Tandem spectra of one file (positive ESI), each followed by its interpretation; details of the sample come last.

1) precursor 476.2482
msms = [(193.159, 17, "C13H21O+"), (175.148, 39, "C13H19+"), (165.091, 83, "C10H13O2+"), (150.076, 14, "C5H12NO4+"), (145.049, 25, "C6H9O4+"), (137.060, 8, "C8H9O2+"), (133.050, 80, "C5H9O4+"), (127.039, 16, "C6H7O3+"), (115.039, 100, "C5H7O3+"), (97.029, 45, "C5H5O2+"), (87.045, 20, "C4H7O2+"), (85.029, 28, "C4H5O2+"), (73.029, 30, "C3H5O2+"), (69.034, 15, "C4H5O+")]
Result: Ion C22H38NO10+, likely [M+NH4]+ of C22H34O10; structure open. Observed at 290 s.

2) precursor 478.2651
msms = [(249.060, 5, "C9H13O8+"), (231.050, 3), (195.174, 23, "C13H23O+"), (177.164, 100, "C13H21+"), (149.133, 5, "C11H17+"), (145.050, 4), (137.133, 19, "C10H17+"), (135.117, 8, "C10H15+"), (127.039, 4, "C6H7O3+"), (121.101, 28, "C9H13+"), (115.039, 3), (107.086, 13, "C8H11+"), (105.019, 8, "C3H5O4+"), (95.086, 7, "C7H11+")]
Result: Ion C22H40NO10+, likely [M+NH4]+ of C22H36O10; structure open. Observed at 292 s.

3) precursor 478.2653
msms = [(195.174, 16, "C13H23O+"), (177.164, 100, "C13H21+"), (149.132, 6, "C11H17+"), (145.049, 4), (139.112, 4), (137.132, 17, "C10H17+"), (135.117, 12, "C10H15+"), (127.039, 5, "C6H7O3+"), (123.117, 4, "C9H15+"), (121.101, 35, "C9H13+"), (107.086, 18, "C8H11+"), (105.019, 7, "C3H5O4+"), (95.086, 9, "C7H11+"), (83.086, 3)]
Result: Ion C22H40NO10+, likely [M+NH4]+ of C22H36O10; structure open. Observed at 292 s.

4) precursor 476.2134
msms = [(241.070, 5, "C11H13O6+"), (189.093, 6), (165.091, 21, "C10H13O2+"), (150.076, 12, "C5H12NO4+"), (145.050, 9, "C6H9O4+"), (133.050, 100, "C5H9O4+"), (127.039, 8, "C6H7O3+"), (115.039, 94, "C5H7O3+"), (97.029, 36, "C5H5O2+"), (87.044, 36, "C4H7O2+"), (85.029, 22, "C4H5O2+"), (73.029, 7, "C3H5O2+"), (69.034, 17, "C4H5O+"), (57.034, 5, "C3H5O+")]
Result: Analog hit: a known compound | CC(C)=CCc1cc(OC2OC(COC3OCC(O)(CO)C3O)C(O)C(O)C2O)ccc1O | [M+NH4]+ | delta -14.0157 | -CH2. So [M+NH4]+ of C21H30O11. Probably one CH2 fewer (demethylated form or lower homolog); the site is not known. The link is tentative. Observed at 295 s.

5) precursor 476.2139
msms = [(175.148, 11), (165.091, 61, "C10H13O2+"), (150.076, 12, "C5H12NO4+"), (145.050, 19, "C6H9O4+"), (137.060, 8), (133.050, 92, "C5H9O4+"), (127.039, 11, "C6H7O3+"), (115.039, 100, "C5H7O3+"), (97.029, 48, "C5H5O2+"), (87.045, 34, "C4H7O2+"), (85.029, 29, "C4H5O2+"), (73.029, 19, "C3H5O2+"), (69.034, 21, "C4H5O+"), (57.034, 9, "C3H5O+")]
Result: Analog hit: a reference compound | CC(C)=CCc1cc(OC2OC(COC3OCC(O)(CO)C3O)C(O)C(O)C2O)ccc1O | [M+NH4]+ | delta -14.0157 | -CH2. That gives C21H30O11 ([M+NH4]+). Suggests one CH2 fewer (demethylated form or lower homolog). The link is tentative. Observed at 291 s.

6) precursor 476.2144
msms = [(193.159, 15), (175.148, 51), (165.091, 84, "C10H13O2+"), (150.076, 11, "C5H12NO4+"), (145.049, 26, "C6H9O4+"), (133.050, 67, "C5H9O4+"), (127.039, 15, "C6H7O3+"), (115.039, 100, "C5H7O3+"), (97.029, 53, "C5H5O2+"), (87.045, 26, "C4H7O2+"), (85.029, 35, "C4H5O2+"), (73.029, 40, "C3H5O2+"), (69.034, 22, "C4H5O+"), (57.034, 13, "C3H5O+")]
Result: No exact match. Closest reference: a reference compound, CC(C)=CCc1cc(OC2OC(COC3OCC(O)(CO)C3O)C(O)C(O)C2O)ccc1O ([M+NH4]+ 490.2283), shifted by -14.0157 (-CH2). Likely C21H30O11, observed as [M+NH4]+. Treat the relationship as a lead only. Observed at 290 s.

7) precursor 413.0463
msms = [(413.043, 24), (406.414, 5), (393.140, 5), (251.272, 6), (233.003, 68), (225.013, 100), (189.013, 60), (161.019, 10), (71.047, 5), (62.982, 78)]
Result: Unknown. Observed at 294 s.

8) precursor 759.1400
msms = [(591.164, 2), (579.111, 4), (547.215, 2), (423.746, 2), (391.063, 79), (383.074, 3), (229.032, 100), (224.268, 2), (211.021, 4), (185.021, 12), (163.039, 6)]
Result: Unknown. Observed at 294 s.

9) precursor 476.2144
msms = [(189.091, 3, "C12H13O2+"), (180.086, 4, "C6H14NO5+"), (165.091, 18, "C10H13O2+"), (150.076, 12, "C5H12NO4+"), (145.049, 9, "C6H9O4+"), (137.060, 4), (133.050, 100, "C5H9O4+"), (127.039, 7, "C6H7O3+"), (115.039, 95, "C5H7O3+"), (97.029, 34, "C5H5O2+"), (87.045, 36, "C4H7O2+"), (85.029, 18, "C4H5O2+"), (69.034, 17, "C4H5O+"), (57.034, 3, "C3H5O+")]
Result: Level 3: related to the [M+NH4]+ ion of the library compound, CC(C)=CCc1cc(OC2OC(COC3OCC(O)(CO)C3O)C(O)C(O)C2O)ccc1O, with -CH2 (-14.0157 Da). So [M+NH4]+ of C21H30O11. Reads as one CH2 fewer (demethylated form or lower homolog). The scaffold is a hypothesis. Observed at 294 s.

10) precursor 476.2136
msms = [(175.148, 17), (165.091, 56, "C10H13O2+"), (150.076, 12, "C5H12NO4+"), (145.049, 13, "C6H9O4+"), (137.060, 9), (133.050, 97, "C5H9O4+"), (127.039, 11, "C6H7O3+"), (115.039, 100, "C5H7O3+"), (97.029, 47, "C5H5O2+"), (87.045, 42, "C4H7O2+"), (85.029, 26, "C4H5O2+"), (73.029, 14, "C3H5O2+"), (69.034, 23, "C4H5O+"), (57.034, 6, "C3H5O+")]
Result: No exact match. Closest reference: a known compound, CC(C)=CCc1cc(OC2OC(COC3OCC(O)(CO)C3O)C(O)C(O)C2O)ccc1O ([M+NH4]+ 490.2283), shifted by -14.0157 (-CH2). Likely C21H30O11, observed as [M+NH4]+. Probably one CH2 fewer (demethylated form or lower homolog); the site is not known. Treat the relationship as a lead only. Observed at 292 s.

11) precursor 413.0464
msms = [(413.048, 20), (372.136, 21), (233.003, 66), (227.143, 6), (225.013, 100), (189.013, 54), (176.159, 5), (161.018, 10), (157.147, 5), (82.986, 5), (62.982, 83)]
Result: Unknown. Observed at 294 s.

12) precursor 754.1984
msms = [(521.110, 15, "C27H21O11+"), (378.966, 8), (341.067, 30, "C18H13O7+"), (323.054, 33), (297.076, 34, "C17H13O5+"), (295.060, 34, "C17H11O5+"), (279.066, 23, "C17H11O4+"), (269.080, 9), (267.065, 9, "C16H11O4+"), (231.030, 9, "C12H7O5+"), (181.049, 100, "C9H9O4+"), (163.039, 28, "C9H7O3+"), (139.039, 38, "C7H7O3+"), (135.044, 14, "C8H7O2+")]
Result: Ion C36H36NO17+, likely [M+NH4]+ of C36H32O17; structure open. Observed at 296 s.

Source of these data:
Source: Tradescantia pallida
MS platform: Orbitrap Fusion
Setting: botanical garden, adult live plants
Material: leaf
Project: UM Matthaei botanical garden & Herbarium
